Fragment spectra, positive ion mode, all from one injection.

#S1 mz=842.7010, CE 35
strong (>30%): 184.0735 [C5H15NO4P+] 575.5048 [C37H67O4+] 577.5194 [C37H69O4+] 543.4051 95.0856 [C7H11+] 825.6622 509.3863 515.3746
medium (5-30%): 109.1013 [C8H13+] 313.2747 [C19H37O3+]
-> Formula only (level 4): ion C49H97NO7P+; adduct uncertain. RT = 539 s

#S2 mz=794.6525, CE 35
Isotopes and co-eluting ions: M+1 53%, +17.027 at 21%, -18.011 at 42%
strong (>30%): 495.3699 [C29H51O6+] 521.3851 [C31H53O6+] 213.1127 [C11H17O4+] 603.5364 [C39H71O4+] 759.6151 [C47H83O7+ (H2O + NH3 lost)] 227.1283 [C12H19O4+]
medium (5-30%): 551.5047 [C35H67O4+] 509.3854 [C30H53O6+] 477.3592 [C29H49O5+] 589.5204 [C38H69O4+]
-> Ion C47H88NO8+, likely [M+NH4]+ of C47H84O8; structure open. Likely class: Glycerolipids. RT = 536 s

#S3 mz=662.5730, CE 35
strong (>30%): 341.3064 [C21H41O3+] 627.5364 [C41H71O4+ (H2O + NH3 lost)]
medium (5-30%): 287.2378 [C20H31O+] 203.1798 [C15H23+] 269.2272 [C20H29+] 361.2752 [C23H37O3+] 81.0700 [C6H9+] 133.1014 [C10H13+] 105.0699 [C8H9+] 95.0857 [C7H11+]
-> [M+NH4]+ of DG 18:0_20:4, C41H72O5 (rule-based lipid annotation). Chain lengths come from the fragments; sn-positions and double-bond positions are open. RT = 544 s

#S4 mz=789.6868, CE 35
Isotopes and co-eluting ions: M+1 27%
strong (>30%): 184.0739 [C5H15NO4P+]
medium (5-30%): 125.0001 [C2H6O4P+] 789.6879 [precursor] 86.0965 [C5H12N+]
-> Level 3: SM 40:0;O2 | C45H93N2O6P | [M+H]+. RT = 559 s

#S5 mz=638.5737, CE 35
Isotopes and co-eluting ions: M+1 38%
strong (>30%): 339.2906 [C21H39O3+] 603.5365 [C39H71O4+ (H2O + NH3 lost)]
medium (5-30%): 95.0856 [C7H11+] 81.0700 [C6H9+] 83.0856 [C6H11+] 121.1013 97.1013 [C7H13+]
weak (<5%): 135.1171 109.1013 [C8H13+] 265.2532 [C18H33O+]
-> Fragments are those of a diacylglycerol. Mass fits DG 18:1_18:1, C39H72O5, as [M+NH4]+. Chain lengths come from the fragments; sn-positions and double-bond positions are open. RT = 554 s

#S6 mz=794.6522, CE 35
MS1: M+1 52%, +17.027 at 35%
strong (>30%): 495.3701 [C29H51O6+] 213.1128 [C11H17O4+] 759.6151 [C47H83O7+ (H2O + NH3 lost)] 603.5364 [C39H71O4+]
medium (5-30%): 477.3594 [C29H49O5+] 175.0970 [C8H15O4+] 95.0857 [C7H11+] 157.0864 [C8H13O3+] 111.0807 [C7H11O+] 521.3849 [C31H53O6+]
-> Ion C47H88NO8+, likely [M+NH4]+ of C47H84O8; structure open. Likely class: Glycerolipids. RT = 543 s

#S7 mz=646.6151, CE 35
strong (>30%): 262.2535 [C18H32N+] 264.2692 [C18H34N+] 628.6043 [C42H78NO2+ (H2O lost)]
medium (5-30%): 280.2643 [C18H34NO+] 610.5940 [C42H76NO+ (2 H2O lost)] 89.0598 282.2798 [C18H36NO+] 250.2533 [C17H32N+] 133.0861 252.2692 [C17H34N+]
-> Lipid Cer 42:3;O2 (C42H79NO3, [M+H]+); chains and positions are not fixed. RT = 558 s

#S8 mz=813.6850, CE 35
strong (>30%): 184.0737 [C5H15NO4P+]
medium (5-30%): 125.0000 [C2H6O4P+]
weak (<5%): 133.0860 89.0597 540.4005 578.5246
-> Lipid SM 42:2;O2 (C47H93N2O6P, [M+H]+); chains and positions are not fixed. RT = 534 s

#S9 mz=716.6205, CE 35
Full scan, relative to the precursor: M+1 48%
strong (>30%): 369.3530 [C27H45+]
medium (5-30%): 147.1171 [C11H15+] 161.1328 [C12H17+] 135.1171 95.0857 [C7H11+] 175.1485 [C13H19+] 109.1014 [C8H13+]
weak (<5%): 149.1328 [C11H17+] 243.2112 215.1799
-> Best formula C45H78O5 as [M+NH4]+; not identified further. RT = 520 s

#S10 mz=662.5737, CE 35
strong (>30%): 313.2741 [C19H37O3+] 389.3070 [C25H41O3+] 627.5372 [C41H71O4+ (H2O + NH3 lost)] 81.0700 [C6H9+] 315.2691 [C22H35O+]
medium (5-30%): 339.2900 [C21H39O3+] 370.3569 121.1013 133.0864 645.5496
-> Head-group and chain ions give diacylglycerol: DG 16:0_22:4, C41H72O5, [M+NH4]+. Chain lengths come from the fragments; sn-positions and double-bond positions are open. RT = 537 s

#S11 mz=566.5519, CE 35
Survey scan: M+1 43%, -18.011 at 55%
strong (>30%): 264.2692 [C18H34N+]
medium (5-30%): 548.5416 [C36H70NO2+ (H2O lost)] 236.2378 [C16H30N+] 282.2799 [C18H36NO+] 252.2692 [C17H34N+] 530.5308 [C36H68NO+ (2 H2O lost)]
weak (<5%): 82.0652
-> [M+H]+ of Cer 18:1;O2/18:0, C36H71NO3 (rule-based lipid annotation). RT = 519 s

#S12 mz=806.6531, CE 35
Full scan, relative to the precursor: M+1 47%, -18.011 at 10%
strong (>30%): 507.3696 [C30H51O6+] 509.3853 [C30H53O6+] 227.1283 [C12H19O4+] 601.5206 [C39H69O4+] 771.6151 [C48H83O7+ (H2O + NH3 lost)]
medium (5-30%): 125.0963 [C8H13O+] 489.3594 [C30H49O5+] 189.1125 [C9H17O4+] 97.1013 [C7H13+] 95.0856 [C7H11+]
-> Best ion formula, uncertain: C48H88NO8+. RT = 515 s

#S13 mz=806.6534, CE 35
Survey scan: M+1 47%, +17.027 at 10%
strong (>30%): 507.3698 [C30H51O6+] 227.1284 [C12H19O4+] 771.6152 [C48H83O7+ (H2O + NH3 lost)] 509.3854 [C30H53O6+] 601.5205 [C39H69O4+]
medium (5-30%): 189.1127 [C9H17O4+] 489.3594 [C30H49O5+] 125.0963 [C8H13O+] 97.1013 [C7H13+] 95.0857 [C7H11+]
-> Best ion formula, uncertain: C48H88NO8+. RT = 523 s

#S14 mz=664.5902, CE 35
strong (>30%): 629.5523 [C41H73O4+ (H2O + NH3 lost)] 339.2906 [C21H39O3+] 496.2715 365.3068 [C23H41O3+]
medium (5-30%): 608.3967 552.3338 81.0700 [C6H9+] 95.0855 [C7H11+] 440.2086 367.3226 [C23H43O3+]
-> Ion C41H78NO5+, likely [M+NH4]+ of C41H74O5; structure open. Likely class: Glycerolipids. RT = 554 s

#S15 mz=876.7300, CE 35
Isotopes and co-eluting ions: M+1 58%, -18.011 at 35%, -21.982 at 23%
strong (>30%): 547.4734 [C35H63O4+] 587.4686 [C37H63O5+] 545.4579 [C35H61O4+] 571.4730 [C37H63O4+] 573.4892 [C37H65O4+] 825.6973 121.1013 95.0856 [C7H11+] 549.4896 [C35H65O4+] 135.1171
-> Best ion formula, uncertain: C53H98NO8+. RT = 563 s

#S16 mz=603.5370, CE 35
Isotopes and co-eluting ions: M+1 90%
strong (>30%): 603.5370 [precursor]
medium (5-30%): 81.0699 [C6H9+] 95.0856 [C7H11+] 109.1013 [C8H13+] 121.1013 236.2378 83.0856 [C6H11+] 135.1170 265.2535 [C18H33O+] 237.2415
-> The ion is C39H71O4+. Likely class: Glycerolipids. RT = 555 s

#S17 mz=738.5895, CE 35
strong (>30%): 482.3859 [C28H52NO5+] 465.3589 [C28H49O5+] 170.1180 [C9H16NO2+] 603.5362 [C39H71O4+] 493.3905 [C30H53O5+] 339.2908 [C21H39O3+] 439.3069 [C25H43O6+] 549.4896 [C35H65O4+] 551.5049 [C35H67O4+]
medium (5-30%): 109.1014 [C8H13+]
-> The ion is C43H80NO8+. RT = 521 s

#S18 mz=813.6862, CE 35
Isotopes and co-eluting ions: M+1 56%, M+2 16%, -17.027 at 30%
strong (>30%): 184.0739 [C5H15NO4P+]
medium (5-30%): 125.0001 [C2H6O4P+]
-> Lipid SM 42:2;O2 (C47H93N2O6P, [M+H]+); chains and positions are not fixed. RT = 546 s

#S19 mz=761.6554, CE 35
strong (>30%): 184.0739 [C5H15NO4P+]
medium (5-30%): 86.0966 [C5H12N+] 125.0002 [C2H6O4P+] 488.3466
weak (<5%): 464.3469 576.5073 487.3442 462.3308 575.5044 761.6538 [precursor]
-> Ion C43H90N2O6P+, likely [M+H]+ of C43H89N2O6P; structure open. RT = 512 s

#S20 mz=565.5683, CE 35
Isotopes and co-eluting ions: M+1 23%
strong (>30%): 282.2799 [C18H36NO+] 310.3114 [C20H40NO+] 565.5685 [precursor]
medium (5-30%): 281.2960 [C18H37N2+] 309.3272 [C20H41N2+] 327.3379 [C20H43N2O+] 299.3064 [C18H39N2O+]
-> The ion is C36H73N2O2+. Likely class: Fatty Acyls. RT = 532 s

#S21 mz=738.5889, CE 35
strong (>30%): 439.3073 [C25H43O6+] 603.5369 [C39H71O4+] 339.2908 [C21H39O3+] 465.3594 [C28H49O5+]
medium (5-30%): 549.4895 [C35H65O4+] 493.3909 [C30H53O5+] 439.3434 [C26H47O5+] 95.0856 [C7H11+] 109.1013 [C8H13+] 467.3746 [C28H51O5+]
-> Best ion formula, uncertain: C43H80NO8+. RT = 524 s

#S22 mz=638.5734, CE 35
strong (>30%): 603.5365 [C39H71O4+ (H2O + NH3 lost)] 339.2906 [C21H39O3+]
medium (5-30%): 95.0856 [C7H11+] 89.0597 81.0699 [C6H9+] 83.0855 [C6H11+] 133.0860 97.1012 [C7H13+]
weak (<5%): 109.1012 [C8H13+] 121.1013
-> Best ion formula, uncertain: C39H76NO5+. RT = 547 s

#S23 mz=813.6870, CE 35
strong (>30%): 184.0738 [C5H15NO4P+]
medium (5-30%): 125.0001 [C2H6O4P+]
weak (<5%): 133.0861 89.0598 578.5257 [C33H73NO4P+] 540.3995
-> Lipid SM 42:2;O2 (C47H93N2O6P, [M+H]+); chains and positions are not fixed. RT = 530 s

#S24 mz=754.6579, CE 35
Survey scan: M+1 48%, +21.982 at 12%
strong (>30%): 481.3907 [C29H53O5+] 719.6207 [C45H83O6+ (H2O + NH3 lost)] 577.5209 [C37H69O4+] 455.3752 [C27H51O5+] 313.2746 [C19H37O3+] 339.2908 [C21H39O3+]
medium (5-30%): 97.1013 [C7H13+] 95.0856 [C7H11+] 125.0963 [C8H13O+] 109.1013 [C8H13+]
-> The ion is C45H88NO7+. Likely class: Glycerolipids. RT = 549 s

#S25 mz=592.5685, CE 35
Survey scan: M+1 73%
strong (>30%): 262.2536 [C18H32N+] 264.2693 [C18H34N+]
medium (5-30%): 574.5587 [C38H72NO2+ (H2O lost)] 89.0598 133.0861 236.2380 [C16H30N+] 280.2643 [C18H34NO+] 250.2535 [C17H32N+] 556.5466 [C38H70NO+ (2 H2O lost)] 282.2803 [C18H36NO+]
-> Level 3: Cer 38:2;O2 | C38H73NO3 | [M+H]+. RT = 524 s

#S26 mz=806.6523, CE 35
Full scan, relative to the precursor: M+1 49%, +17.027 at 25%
strong (>30%): 507.3695 [C30H51O6+]
medium (5-30%): 227.1283 [C12H19O4+] 771.6152 [C48H83O7+ (H2O + NH3 lost)] 509.3854 [C30H53O6+] 601.5208 [C39H69O4+] 603.5362 [C39H71O4+] 95.0857 [C7H11+] 489.3597 [C30H49O5+] 253.1443 [C14H21O4+] 189.1126 [C9H17O4+]
-> Best ion formula, uncertain: C48H88NO8+. RT = 526 s

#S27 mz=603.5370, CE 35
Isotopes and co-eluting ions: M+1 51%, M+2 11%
strong (>30%): 603.5366 [precursor]
medium (5-30%): 95.0855 [C7H11+] 81.0699 [C6H9+] 83.0856 [C6H11+] 109.1012 [C8H13+] 97.1012 [C7H13+] 121.1013 265.2532 [C18H33O+] 135.1170 93.0699 [C7H9+]
-> The ion is C39H71O4+. Likely class: Glycerolipids. RT = 549 s

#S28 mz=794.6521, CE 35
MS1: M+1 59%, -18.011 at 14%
strong (>30%): 495.3695 [C29H51O6+] 213.1126 [C11H17O4+] 603.5359 [C39H71O4+]
medium (5-30%): 759.6146 [C47H83O7+ (H2O + NH3 lost)] 477.3588 [C29H49O5+] 175.0969 [C8H15O4+] 521.3850 [C31H53O6+] 339.2904 [C21H39O3+] 157.0862 [C8H13O3+] 95.0857 [C7H11+]
-> Ion C47H88NO8+, likely [M+NH4]+ of C47H84O8; structure open. Likely class: Glycerolipids. RT = 540 s

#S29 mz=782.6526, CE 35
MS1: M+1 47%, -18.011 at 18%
strong (>30%): 264.2693 [C18H34N+]
medium (5-30%): 766.6584 604.6054 [C40H78NO2+] 749.6229 511.3930 579.5288 586.5941 [C40H76NO+] 510.3887 227.1283 [C12H19O4+] 282.2799 [C18H36NO+]
-> Head-group and chain ions give hexosylceramide: HexCer 18:1;O2/22:1, C46H87NO8, [M+H]+. RT = 556 s

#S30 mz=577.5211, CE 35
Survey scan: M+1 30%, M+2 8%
strong (>30%): 577.5206 [precursor]
medium (5-30%): 95.0856 [C7H11+] 81.0699 [C6H9+] 83.0856 [C6H11+] 97.1012 [C7H13+]
weak (<5%): 109.1012 [C8H13+] 89.0597 123.1171 [C9H15+] 85.1012 [C6H13+] 121.1012
-> Ion C37H69O4+, likely [M+H-H2O]+ of C37H70O5; structure open. Likely class: Glycerolipids. RT = 547 s

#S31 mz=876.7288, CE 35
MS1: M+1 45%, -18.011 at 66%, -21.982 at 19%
strong (>30%): 549.4886 [C35H65O4+] 603.4619 [C37H63O6+] 547.4726 [C35H63O4+] 95.0856 [C7H11+] 575.5049 [C37H67O4+] 559.4364 [C35H59O5+] 585.4523 587.4694 [C37H63O5+] 109.1013 [C8H13+] 841.6928 [C53H93O7+ (H2O + NH3 lost)]
-> The ion is C53H98NO8+. Likely class: Glycerolipids. RT = 557 s

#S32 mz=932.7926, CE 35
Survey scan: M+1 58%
strong (>30%): 615.5001 [C39H67O5+] 617.5150 [C39H69O5+] 601.5208 [C39H69O4+] 603.5365 [C39H71O4+]
medium (5-30%): 95.0855 [C7H11+] 277.2169 [C18H29O2+] 121.1012 109.1012 [C8H13+] 613.4840 879.7448 [C57H99O6+ (2 H2O + NH3 lost)]
-> Best ion formula, uncertain: C57H106NO8+. RT = 561 s

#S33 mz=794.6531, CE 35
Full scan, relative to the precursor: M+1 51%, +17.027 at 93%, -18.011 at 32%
strong (>30%): 495.3696 [C29H51O6+] 759.6140 [C47H83O7+ (H2O + NH3 lost)] 213.1127 [C11H17O4+] 603.5359 [C39H71O4+]
medium (5-30%): 521.3846 [C31H53O6+] 477.3588 [C29H49O5+] 239.1284 [C13H19O4+] 577.5192 [C37H69O4+] 95.0857 [C7H11+] 503.3744
-> Ion C47H88NO8+, likely [M+NH4]+ of C47H84O8; structure open. RT = 549 s

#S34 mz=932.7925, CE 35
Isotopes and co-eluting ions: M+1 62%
strong (>30%): 615.4996 [C39H67O5+] 603.5358 [C39H71O4+] 601.5206 [C39H69O4+]
medium (5-30%): 617.5148 [C39H69O5+] 879.7450 [C57H99O6+ (2 H2O + NH3 lost)] 613.4844 277.2166 [C18H29O2+] 95.0855 [C7H11+] 109.1012 [C8H13+] 339.2905 [C21H39O3+]
-> Best ion formula, uncertain: C57H106NO8+. RT = 564 s

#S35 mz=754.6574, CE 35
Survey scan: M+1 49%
strong (>30%): 719.6210 [C45H83O6+ (H2O + NH3 lost)] 481.3910 [C29H53O5+] 577.5210 [C37H69O4+] 313.2747 [C19H37O3+] 455.3752 [C27H51O5+] 339.2907 [C21H39O3+]
medium (5-30%): 95.0856 [C7H11+] 97.1013 [C7H13+] 125.0963 [C8H13O+] 109.1013 [C8H13+]
-> The ion is C45H88NO7+. Likely class: Glycerolipids. RT = 552 s

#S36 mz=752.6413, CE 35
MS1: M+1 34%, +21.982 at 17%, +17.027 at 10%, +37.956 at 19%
strong (>30%): 479.3746 [C29H51O5+] 453.3593 [C27H49O5+] 577.5209 [C37H69O4+] 563.5051 [C36H67O4+] 493.3907 [C30H53O5+] 95.0856 [C7H11+]
medium (5-30%): 109.1013 [C8H13+] 339.2907 [C21H39O3+] 439.3799 [C27H51O4+] 603.5377
-> The ion is C45H86NO7+. Likely class: Glycerolipids. RT = 547 s

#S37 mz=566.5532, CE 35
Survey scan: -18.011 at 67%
strong (>30%): 264.2692 [C18H34N+]
medium (5-30%): 548.5415 [C36H70NO2+ (H2O lost)] 282.2798 [C18H36NO+] 252.2692 [C17H34N+]
weak (<5%): 530.5312 [C36H68NO+ (2 H2O lost)] 82.0652
-> ceramide; Cer 18:1;O2/18:0; C36H71NO3; [M+H]+. Double-bond positions are not determined. RT = 513 s

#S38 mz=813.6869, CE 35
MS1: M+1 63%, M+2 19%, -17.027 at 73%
strong (>30%): 184.0737 [C5H15NO4P+]
medium (5-30%): 185.0772 578.5243 508.4095 186.0782 507.4063 482.3943 125.0000 [C2H6O4P+] 732.6235 109.1013 [C8H13+]
-> Lipid: SM 42:2;O2 (C47H93N2O6P, [M+H]+). RT = 549 s

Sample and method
Organism: Homo sapiens
Mass spectrometer: Obitrap ID-X Tribrid
Method: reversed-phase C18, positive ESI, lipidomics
Clinical group: deceased body donor
Material: tibial bone
Time: 2-10 days (fresh, pre-placement)
Decomposition stage: Fresh
Project: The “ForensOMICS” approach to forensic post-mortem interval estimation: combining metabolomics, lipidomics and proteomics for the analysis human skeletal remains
